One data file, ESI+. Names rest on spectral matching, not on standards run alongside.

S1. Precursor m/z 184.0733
strong (>30%): 86.0965 [C5H12N+ loss of H3PO4] 98.9842 [H4O4P+ loss of C5H11N] 125.0000 [C2H6O4P+ loss of C3H9N] 184.0734 [C5H15NO4P+ precursor]
medium (5-30%): 56.0499 [C3H6N+] 58.0655 [C3H8N+] 60.0809 [C3H10N+] 71.0730 92.0040 127.9215
weak (<5%): 50.9202
Which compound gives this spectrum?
The ion is C5H15NO4P+. tR 18.6 min. Collision energy 53.

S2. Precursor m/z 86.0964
strong (>30%): 58.0654 [C3H8N+ loss of C2H4] 86.0966 [C5H12N+ precursor]
medium (5-30%): 69.0697 [C5H9+ loss of NH3]
Best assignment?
The ion is C5H12N+. May be an in-source fragment. tR 18.6 min. Collision energy 53.

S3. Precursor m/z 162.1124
strong (>30%): 58.0656 [C3H8N+] 60.0810 [C3H10N+] 91.9999 103.0390 [C4H7O3+ loss of C3H9N] 162.1129 [C7H16NO3+ precursor]
What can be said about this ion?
The ion is C7H16NO3+. tR 18.7 min. Collision energy 53.

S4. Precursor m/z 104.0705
strong (>30%): 58.0655 [C3H8N+ loss of CH2O2] 60.0811 [C3H10N+ loss of CO2] 69.0336 [C4H5O+ loss of H2O + NH3] 86.0602 [C4H8NO+ loss of H2O] 87.0442 [C4H7O2+ loss of NH3]
medium (5-30%): 61.0112 62.0603 [C2H8NO+ loss of C2H2O] 65.9287 79.0272 86.0967 104.0711 [C4H10NO2+ precursor]
What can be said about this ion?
C4H10NO2+; most likely C4H9NO2 as [M+H]+. No structure assigned. tR 18.7 min. Collision energy 53.
Chance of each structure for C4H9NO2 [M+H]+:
29% gamma-Aminobutyric acid, NCCCC(=O)O
71% not listed

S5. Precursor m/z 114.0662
strong (>30%): 114.0664 [C4H8N3O+ precursor]
medium (5-30%): 86.0714 [C3H8N3+ loss of CO]
weak (<5%): 68.0496 68.9287 72.0443 [C3H6NO+ loss of CH2N2] 92.0027 96.0808 104.0820
Best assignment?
The ion is C4H8N3O+. tR 18.7 min. Collision energy 53.
Chance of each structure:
14% Creatinine, Cn1cc(O)nc1N as [M+H]+
12% Creatine, CN(CC(=O)O)C(=N)N as [M+H-H2O]+
74% not listed

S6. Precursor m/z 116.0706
strong (>30%): 70.0653 [C4H8N+ loss of CH2O2]
medium (5-30%): 116.0707 [C5H10NO2+ precursor]
weak (<5%): 71.0129 [C3H3O2+ loss of C2H7N] 88.0393 [C3H6NO2+ loss of C2H4]
Which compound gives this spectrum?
C5H10NO2+; most likely C5H9NO2 as [M+H]+. No structure assigned. Class: Carboxylic acids and derivatives. tR 18.8 min. Collision energy 53.
Chance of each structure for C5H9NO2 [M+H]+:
41% Proline, O=C(O)C1CCCN1
59% not listed

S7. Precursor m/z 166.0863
strong (>30%): 103.0543 [C8H7+ loss of CH5NO2] 120.0809 [C8H10N+ phenylalanine immonium]
medium (5-30%): 79.0543 [C6H7+ loss of C3H5NO2] 95.0493 [C6H7O+ loss of C3H5NO]
weak (<5%): 53.0390 [C4H5+] 91.0544 [C7H7+ benzyl/tropylium] 93.0698 [C7H9+ loss of C2H3NO2] 107.0490 [C7H7O+ loss of C2H5NO] 131.0497 166.0871 [C9H12NO2+ precursor]
Best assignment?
[M+H]+, C9H11NO2, NC(Cc1ccccc1)C(=O)O, Phenylalanine [level 2]. tR 18.8 min. Collision energy 53.

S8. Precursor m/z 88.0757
strong (>30%): 70.0653 [C4H8N+ loss of H2O] 88.0758 [C4H10NO+ precursor]
medium (5-30%): 71.0129
weak (<5%): 56.0497 [C3H6N+ loss of CH4O] 71.0854
What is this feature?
C4H10NO+; most likely C4H9NO as [M+H]+. No structure assigned. tR 18.9 min. Collision energy 53.
Chance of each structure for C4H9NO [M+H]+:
29% 2-(1-Aziridinyl)ethanol, OCCN1CC1
9% Morpholine, C1COCCN1
8% N-butan-2-ylidenehydroxylamine, CCC(C)=NO
8% butanal oxime, CCCC=NO
46% not listed

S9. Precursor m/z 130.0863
strong (>30%): 57.0702 [C4H9+ loss of C2H3NO2] 71.0129 [C3H3O2+ loss of C3H9N] 74.0965 [C4H12N+ loss of C2O2] 88.0394 [C3H6NO2+ loss of C3H6]
medium (5-30%): 59.0608 70.0651 [C4H8N+ loss of C2H4O2] 72.0809 [C4H10N+ loss of C2H2O2] 84.0808 [C5H10N+ loss of CH2O2] 85.0398 89.0792 130.0866 [C6H12NO2+ precursor]
weak (<5%): 113.9938
Annotation?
The ion is C6H12NO2+. May be an in-source fragment. tR 18.9 min. Collision energy 53.

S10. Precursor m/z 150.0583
strong (>30%): 56.0499 [C3H6N+ loss of C2H6O2S] 61.0109 [C2H5S+ loss of C3H7NO2] 104.0530 [C4H10NS+ loss of CH2O2] 133.0320 [C5H9O2S+ loss of NH3]
medium (5-30%): 69.9737 74.0237 85.0288 102.0550 [C4H8NO2+ loss of CH4S] 125.8328
Identity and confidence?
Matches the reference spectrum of Methionine. Formula C5H11NO2S, ion [M+H]+, structure CSCCC(N)C(=O)O. tR 18.9 min. Collision energy 53.

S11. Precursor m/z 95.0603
strong (>30%): 54.0343 [C3H4N+ loss of C2H3N]
weak (<5%): 55.0421 95.0604 [C5H7N2+ precursor]
What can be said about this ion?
The ion is C5H7N2+. tR 19.0 min. Collision energy 53.

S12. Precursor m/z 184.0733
strong (>30%): 86.0966 [C5H12N+ loss of H3PO4] 98.9844 [H4O4P+ loss of C5H11N] 125.0000 [C2H6O4P+ loss of C3H9N] 184.0737 [C5H15NO4P+ precursor]
medium (5-30%): 56.0498 [C3H6N+] 58.0652 [C3H8N+] 60.0811 [C3H10N+] 71.0731 92.0041 104.1073 [C5H14NO+ loss of HPO3] 125.9865
Best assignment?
The ion is C5H15NO4P+. tR 19.0 min. Collision energy 53.

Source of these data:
MS platform: Thermo Q Exactive Orbitrap
Study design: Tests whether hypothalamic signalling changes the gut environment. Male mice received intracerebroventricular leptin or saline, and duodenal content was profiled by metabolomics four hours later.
Run type: pooled QC
This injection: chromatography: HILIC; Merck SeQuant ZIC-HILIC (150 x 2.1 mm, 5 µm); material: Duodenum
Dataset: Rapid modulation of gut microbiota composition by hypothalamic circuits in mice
